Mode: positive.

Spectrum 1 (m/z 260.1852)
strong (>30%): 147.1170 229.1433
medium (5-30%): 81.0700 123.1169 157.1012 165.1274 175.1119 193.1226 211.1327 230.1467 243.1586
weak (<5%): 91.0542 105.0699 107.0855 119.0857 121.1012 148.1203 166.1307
Likely formula C13H22O4 ([M+NH4]+, ion C13H26NO4+). Confidence 0.98. Elutes at 4.5 min.
Fragment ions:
81.0700: C6H9+
105.0699: C8H9+
119.0857: C9H11+
123.1169: C9H15+
147.1170: C11H15+
157.1012: C12H13+
165.1274: C11H17O+ (C2H9NO3 lost)
175.1119: C12H15O+ (CH11NO3 lost)
193.1226: C12H17O2+ (CH9NO2 lost)
211.1327: C12H19O3+ (CH7NO lost)
229.1433: C12H21O4+ (CH5N lost)
243.1586: C13H23O4+ (NH3 lost)

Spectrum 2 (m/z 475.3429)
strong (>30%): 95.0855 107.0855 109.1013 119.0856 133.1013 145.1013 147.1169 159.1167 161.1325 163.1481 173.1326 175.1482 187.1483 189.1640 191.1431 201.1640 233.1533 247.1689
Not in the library, but it fragments like ilexgeninA (CC1CCC2(C(=O)O)CCC3(C)C(=CCC4C5(C)CCC(O)C(C)(C(=O)O)C5CCC43C)C2C1(C)O) offset by -27.9949 = -CO. Formula C29H46O5, [M+H]+. The formula is firmer than the structure. Elutes at 4.4 min.
Fragment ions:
95.0855: C7H11+
107.0855: C8H11+
109.1013: C8H13+
119.0856: C9H11+
133.1013: C10H13+
145.1013: C11H13+
147.1169: C11H15+
159.1167: C12H15+
161.1325: C12H17+
163.1481: C12H19+
173.1326: C13H17+
175.1482: C13H19+
187.1483: C14H19+
189.1640: C14H21+
191.1431: C13H19O+
201.1640: C15H21+
247.1689: C16H23O2+

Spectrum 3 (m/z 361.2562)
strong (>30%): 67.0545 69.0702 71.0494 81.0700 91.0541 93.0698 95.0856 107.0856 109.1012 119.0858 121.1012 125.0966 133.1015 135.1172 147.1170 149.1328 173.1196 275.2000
Likely formula C19H36O6 ([M+H]+, ion C19H37O6+). Confidence 0.97. Elutes at 4.5 min.
Fragment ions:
67.0545: C5H7+
69.0702: C5H9+
71.0494: C4H7O+
81.0700: C6H9+
91.0541: C7H7+
93.0698: C7H9+
95.0856: C7H11+
107.0856: C8H11+
109.1012: C8H13+
119.0858: C9H11+
125.0966: C8H13O+
133.1015: C10H13+
135.1172: C10H15+
147.1170: C11H15+
149.1328: C11H17+
275.2000: C18H27O2+ (CH10O4 lost)

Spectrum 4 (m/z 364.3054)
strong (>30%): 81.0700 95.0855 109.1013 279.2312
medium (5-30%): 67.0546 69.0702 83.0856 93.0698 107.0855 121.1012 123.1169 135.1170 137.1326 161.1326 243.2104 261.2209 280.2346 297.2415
Likely formula C19H38O5 ([M+NH4]+, ion C19H42NO5+). Class: Fatty Acyls. Confidence 0.99. Elutes at 4.5 min.
Fragment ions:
67.0546: C5H7+
69.0702: C5H9+
81.0700: C6H9+
83.0856: C6H11+
93.0698: C7H9+
95.0855: C7H11+
107.0855: C8H11+
109.1013: C8H13+
123.1169: C9H15+
135.1170: C10H15+
137.1326: C10H17+
161.1326: C12H17+
261.2209: C18H29O+
279.2312: C18H31O2+ (CH11NO3 lost)
297.2415: C18H33O3+ (CH9NO2 lost)

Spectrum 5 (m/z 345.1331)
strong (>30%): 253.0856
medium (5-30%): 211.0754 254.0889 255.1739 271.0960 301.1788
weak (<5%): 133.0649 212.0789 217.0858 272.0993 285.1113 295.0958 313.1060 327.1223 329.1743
Likely formula C19H20O6 ([M+H]+, ion C19H21O6+). Confidence 0.94. Elutes at 4.1 min.
Fragment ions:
211.0754: C14H11O2+
217.0858: C13H13O3+
253.0856: C16H13O3+ (C3H8O3 lost)
271.0960: C16H15O4+ (C3H6O2 lost)
285.1113: C17H17O4+ (C2H4O2 lost)
295.0958: C18H15O4+ (CH6O2 lost)

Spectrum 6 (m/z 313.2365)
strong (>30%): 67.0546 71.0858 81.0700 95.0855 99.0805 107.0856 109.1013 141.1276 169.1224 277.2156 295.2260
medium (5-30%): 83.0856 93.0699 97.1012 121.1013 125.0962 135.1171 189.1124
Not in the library, but it fragments like FA 18:2;O offset by +15.9949 = +O. Likely C18H32O4, observed as [M+H]+. The link is tentative. Elutes at 4.2 min.
Fragment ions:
67.0546: C5H7+
71.0858: C5H11+
81.0700: C6H9+
83.0856: C6H11+
93.0699: C7H9+
95.0855: C7H11+
97.1012: C7H13+
99.0805: C6H11O+
107.0856: C8H11+
109.1013: C8H13+
125.0962: C8H13O+
135.1171: C10H15+
169.1224: C10H17O2+
277.2156: C18H29O2+ (2 H2O lost)
295.2260: C18H31O3+ (H2O lost)

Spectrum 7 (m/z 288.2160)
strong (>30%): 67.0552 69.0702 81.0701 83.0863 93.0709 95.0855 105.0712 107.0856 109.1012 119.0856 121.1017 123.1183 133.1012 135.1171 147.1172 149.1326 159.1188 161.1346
Composition C15H30NO4+; not identified further. Confidence 0.99. Elutes at 4.5 min.
Fragment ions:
67.0552: C5H7+
69.0702: C5H9+
81.0701: C6H9+
83.0863: C6H11+
93.0709: C7H9+
95.0855: C7H11+
105.0712: C8H9+
107.0856: C8H11+
109.1012: C8H13+
119.0856: C9H11+
123.1183: C9H15+
133.1012: C10H13+
135.1171: C10H15+
147.1172: C11H15+
149.1326: C11H17+

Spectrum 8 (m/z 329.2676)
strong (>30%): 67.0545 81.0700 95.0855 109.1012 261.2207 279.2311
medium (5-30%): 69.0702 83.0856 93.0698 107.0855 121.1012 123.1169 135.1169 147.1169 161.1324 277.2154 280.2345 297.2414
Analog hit: 8-hydroxy-8-(3-octyloxiran-2-yl)octanoic acid | CCCCCCCCC1OC1C(O)CCCCCCC(=O)O | [M+H]+ | delta +14.0157 | +CH2. So [M+H]+ of C19H36O4. Likely change: one more CH2 (methylated form or homolog). The formula is firmer than the structure. Elutes at 4.5 min.
Fragment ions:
81.0700: C6H9+
83.0856: C6H11+
93.0698: C7H9+
95.0855: C7H11+
107.0855: C8H11+
109.1012: C8H13+
123.1169: C9H15+
135.1169: C10H15+
147.1169: C11H15+
161.1324: C12H17+
261.2207: C18H29O+ (CH8O3 lost)
279.2311: C18H31O2+ (CH6O2 lost)

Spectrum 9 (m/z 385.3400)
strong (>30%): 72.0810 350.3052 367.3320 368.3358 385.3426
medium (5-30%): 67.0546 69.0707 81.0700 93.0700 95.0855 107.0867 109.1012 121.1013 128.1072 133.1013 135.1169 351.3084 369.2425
Likely formula C22H44N2O3 ([M+H]+, ion C22H45N2O3+). Confidence 0.96. Elutes at 4.3 min.
Fragment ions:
67.0546: C5H7+
69.0707: C5H9+
72.0810: C4H10N+
81.0700: C6H9+
93.0700: C7H9+
95.0855: C7H11+
107.0867: C8H11+
109.1012: C8H13+
128.1072: C7H14NO+
133.1013: C10H13+
135.1169: C10H15+
350.3052: C22H40NO2+ (H2O + NH3 lost)
367.3320: C22H43N2O2+ (H2O lost)
385.3426: C22H45N2O3+ (precursor)

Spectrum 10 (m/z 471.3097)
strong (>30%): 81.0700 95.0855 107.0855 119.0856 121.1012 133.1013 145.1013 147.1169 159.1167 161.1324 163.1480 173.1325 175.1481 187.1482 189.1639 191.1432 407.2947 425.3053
Level 3: related to the [M+H-H2O]+ ion of Arjungenin, CC1(C)CCC2(C(=O)O)CCC3(C)C(=CCC4C5(C)CC(O)C(O)C(C)(CO)C5CCC43C)C2C1O, with -CH4 (-16.0313 Da). Ion formula C29H43O5+. The scaffold is a hypothesis. Elutes at 4.1 min.
Fragment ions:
95.0855: C7H11+
107.0855: C8H11+
119.0856: C9H11+
133.1013: C10H13+
145.1013: C11H13+
147.1169: C11H15+
159.1167: C12H15+
161.1324: C12H17+
163.1480: C12H19+
173.1325: C13H17+
175.1481: C13H19+
187.1482: C14H19+
189.1639: C14H21+
191.1432: C13H19O+
425.3053: C28H41O3+ (CH2O2 lost)

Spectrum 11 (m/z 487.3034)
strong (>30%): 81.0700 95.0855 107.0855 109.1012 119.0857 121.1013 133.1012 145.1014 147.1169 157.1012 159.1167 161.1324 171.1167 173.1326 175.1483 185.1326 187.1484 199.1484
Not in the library, but it fragments like ilexgeninA (CC1CCC2(C(=O)O)CCC3(C)C(=CCC4C5(C)CCC(O)C(C)(C(=O)O)C5CCC43C)C2C1(C)O) offset by -16.0313 = -CH4. So [M+H]+ of C29H42O6. The formula is firmer than the structure. Elutes at 4.3 min.
Fragment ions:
81.0700: C6H9+
95.0855: C7H11+
107.0855: C8H11+
109.1012: C8H13+
119.0857: C9H11+
133.1012: C10H13+
145.1014: C11H13+
147.1169: C11H15+
157.1012: C12H13+
159.1167: C12H15+
161.1324: C12H17+
171.1167: C13H15+
173.1326: C13H17+
175.1483: C13H19+
185.1326: C14H17+
187.1484: C14H19+
199.1484: C15H19+

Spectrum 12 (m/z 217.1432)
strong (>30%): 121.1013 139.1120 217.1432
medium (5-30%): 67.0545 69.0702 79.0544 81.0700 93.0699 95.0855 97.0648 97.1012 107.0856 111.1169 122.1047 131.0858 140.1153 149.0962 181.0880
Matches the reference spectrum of 10-Methoxy-10-oxodecanoic acid. Formula C11H20O4, ion [M+H]+, structure C(CCCCC(=O)O)CCCC(=O)OC. Elutes at 4.1 min.
Fragment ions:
67.0545: C5H7+
69.0702: C5H9+
79.0544: C6H7+
81.0700: C6H9+
93.0699: C7H9+
95.0855: C7H11+
97.0648: C6H9O+
97.1012: C7H13+
107.0856: C8H11+
111.1169: C8H15+
131.0858: C10H11+ (CH10O4 lost)
139.1120: C9H15O+ (C2H6O3 lost)
149.0962: C10H13O+ (CH8O3 lost)
217.1432: C11H21O4+ (precursor)

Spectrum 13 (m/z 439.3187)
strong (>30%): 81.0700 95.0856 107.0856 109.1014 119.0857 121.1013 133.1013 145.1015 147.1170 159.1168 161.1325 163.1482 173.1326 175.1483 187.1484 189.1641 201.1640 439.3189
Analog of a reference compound (CC(=CCCC(C)C1CCC2(C)C3=CCC4C(C)(C)C(=O)CCC4(C)C3CCC12C)C(=O)O); mass difference -16.0313, -CH4. Ion C29H43O3+, neutral C29H42O3. Treat the relationship as a lead only. Elutes at 4.5 min.
Fragment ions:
81.0700: C6H9+
95.0856: C7H11+
107.0856: C8H11+
109.1014: C8H13+
119.0857: C9H11+
133.1013: C10H13+
145.1015: C11H13+
147.1170: C11H15+
159.1168: C12H15+
161.1325: C12H17+
163.1482: C12H19+
173.1326: C13H17+
175.1483: C13H19+
187.1484: C14H19+
189.1641: C14H21+
201.1640: C15H21+
439.3189: C29H43O3+ (precursor)

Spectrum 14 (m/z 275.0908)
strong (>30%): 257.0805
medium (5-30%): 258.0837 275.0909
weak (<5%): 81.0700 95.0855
Likely formula C15H14O5 ([M+H]+, ion C15H15O5+). Confidence 0.96. Elutes at 4.4 min.
Chance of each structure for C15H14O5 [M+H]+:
0.27 10-deoxygerfelin, Cc1cc(O)cc(Oc2cc(C)c(C(=O)O)c(O)c2)c1
0.73 not listed
Fragment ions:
257.0805: C15H13O4+ (H2O lost)
275.0909: C15H15O5+ (precursor)

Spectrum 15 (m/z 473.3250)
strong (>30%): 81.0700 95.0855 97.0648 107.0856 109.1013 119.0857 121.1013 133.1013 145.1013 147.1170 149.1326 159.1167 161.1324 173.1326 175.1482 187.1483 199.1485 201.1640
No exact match. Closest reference: ilexgeninA, CC1CCC2(C(=O)O)CCC3(C)C(=CCC4C5(C)CCC(O)C(C)(C(=O)O)C5CCC43C)C2C1(C)O ([M+H]+ 503.3367), shifted by -30.0106 (-CH2O). Ion C29H45O5+, neutral C29H44O5. The formula is firmer than the structure. Elutes at 4.3 min.
Fragment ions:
81.0700: C6H9+
95.0855: C7H11+
107.0856: C8H11+
109.1013: C8H13+
119.0857: C9H11+
133.1013: C10H13+
145.1013: C11H13+
147.1170: C11H15+
149.1326: C11H17+
159.1167: C12H15+
161.1324: C12H17+
173.1326: C13H17+
175.1482: C13H19+
187.1483: C14H19+
199.1485: C15H19+
201.1640: C15H21+

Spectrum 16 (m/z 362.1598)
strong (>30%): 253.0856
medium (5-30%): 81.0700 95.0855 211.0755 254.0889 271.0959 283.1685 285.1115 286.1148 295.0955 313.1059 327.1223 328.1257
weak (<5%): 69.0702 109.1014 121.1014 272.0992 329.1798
Likely formula C19H20O6 ([M+NH4]+, ion C19H24NO6+). Confidence 0.94. Elutes at 4.1 min.
Chance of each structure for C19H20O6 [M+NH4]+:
0.07 COC(=O)CCc1ccc(O)c(-c2cc(CCC(=O)O)ccc2O)c1 (in silico)
0.03 COC(=O)CCc1ccc(Oc2cc(CCC(=O)O)ccc2O)cc1 (in silico)
0.90 not listed
Fragment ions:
81.0700: C6H9+
95.0855: C7H11+
211.0755: C14H11O2+
253.0856: C16H13O3+
271.0959: C16H15O4+ (C3H9NO2 lost)
285.1115: C17H17O4+ (C2H7NO2 lost)
295.0955: C18H15O4+ (CH9NO2 lost)
313.1059: C18H17O5+ (CH7NO lost)
327.1223: C19H19O5+ (H2O + NH3 lost)

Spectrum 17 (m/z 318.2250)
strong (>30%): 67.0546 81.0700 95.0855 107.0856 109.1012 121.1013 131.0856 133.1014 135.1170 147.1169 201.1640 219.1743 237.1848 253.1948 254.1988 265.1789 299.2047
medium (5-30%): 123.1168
Likely formula C16H28O5 ([M+NH4]+, ion C16H32NO5+). Confidence 0.92. Elutes at 4.1 min.
Fragment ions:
67.0546: C5H7+
81.0700: C6H9+
95.0855: C7H11+
107.0856: C8H11+
109.1012: C8H13+
123.1168: C9H15+
131.0856: C10H11+
133.1014: C10H13+
135.1170: C10H15+
147.1169: C11H15+
201.1640: C15H21+
219.1743: C15H23O+ (CH9NO4 lost)
237.1848: C15H25O2+ (CH7NO3 lost)
265.1789: C16H25O3+ (2 H2O + NH3 lost)

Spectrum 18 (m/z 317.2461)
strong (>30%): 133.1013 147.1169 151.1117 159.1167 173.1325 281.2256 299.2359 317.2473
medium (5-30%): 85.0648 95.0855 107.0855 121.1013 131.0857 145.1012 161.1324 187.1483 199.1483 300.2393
Formula C21H32O2, ion [M+H]+. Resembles pregnenolone (CC(=O)C1CCC2C3CC=C4CC(O)CCC4(C)C3CCC12C) but not peak for peak; possibly an isomer. Elutes at 4.3 min.
Fragment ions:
85.0648: C5H9O+
95.0855: C7H11+
107.0855: C8H11+
131.0857: C10H11+
133.1013: C10H13+
145.1012: C11H13+
147.1169: C11H15+
151.1117: C10H15O+
159.1167: C12H15+
161.1324: C12H17+
173.1325: C13H17+
187.1483: C14H19+
199.1483: C15H19+
281.2256: C21H29+ (2 H2O lost)
299.2359: C21H31O+ (H2O lost)
317.2473: C21H33O2+ (precursor)

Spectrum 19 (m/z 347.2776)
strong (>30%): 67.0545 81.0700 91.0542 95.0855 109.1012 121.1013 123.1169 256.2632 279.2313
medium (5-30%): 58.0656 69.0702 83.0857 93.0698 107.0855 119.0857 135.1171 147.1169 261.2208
Likely formula C19H38O5 ([M+H]+, ion C19H39O5+). Confidence 0.98. Elutes at 4.4 min.
Fragment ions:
67.0545: C5H7+
69.0702: C5H9+
81.0700: C6H9+
83.0857: C6H11+
91.0542: C7H7+
93.0698: C7H9+
95.0855: C7H11+
107.0855: C8H11+
109.1012: C8H13+
119.0857: C9H11+
123.1169: C9H15+
135.1171: C10H15+
147.1169: C11H15+
261.2208: C18H29O+ (CH10O4 lost)
279.2313: C18H31O2+ (CH8O3 lost)

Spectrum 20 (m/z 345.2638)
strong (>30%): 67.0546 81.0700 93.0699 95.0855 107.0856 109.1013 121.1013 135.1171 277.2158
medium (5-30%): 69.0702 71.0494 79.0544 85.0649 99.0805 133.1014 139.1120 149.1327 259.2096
Likely formula C19H36O5 ([M+H]+, ion C19H37O5+). Class: Fatty Acyls. Confidence 0.99. Elutes at 4.3 min.
Fragment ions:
67.0546: C5H7+
69.0702: C5H9+
71.0494: C4H7O+
79.0544: C6H7+
81.0700: C6H9+
85.0649: C5H9O+
93.0699: C7H9+
95.0855: C7H11+
99.0805: C6H11O+
107.0856: C8H11+
109.1013: C8H13+
133.1014: C10H13+
135.1171: C10H15+
139.1120: C9H15O+
149.1327: C11H17+
277.2158: C18H29O2+ (CH8O3 lost)

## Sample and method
Organism or sample type: Mus musculus
Mass spectrometer: Q Exactive
Preparation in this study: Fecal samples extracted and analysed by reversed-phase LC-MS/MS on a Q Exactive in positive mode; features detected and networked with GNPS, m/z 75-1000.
Run details: treatment: air (control); material: feces; genotype: Ldlr knockout; time: age 10 weeks; method: RPLC positive mode Q Exactive; health: healthy; medium: high-fat diet
Dataset: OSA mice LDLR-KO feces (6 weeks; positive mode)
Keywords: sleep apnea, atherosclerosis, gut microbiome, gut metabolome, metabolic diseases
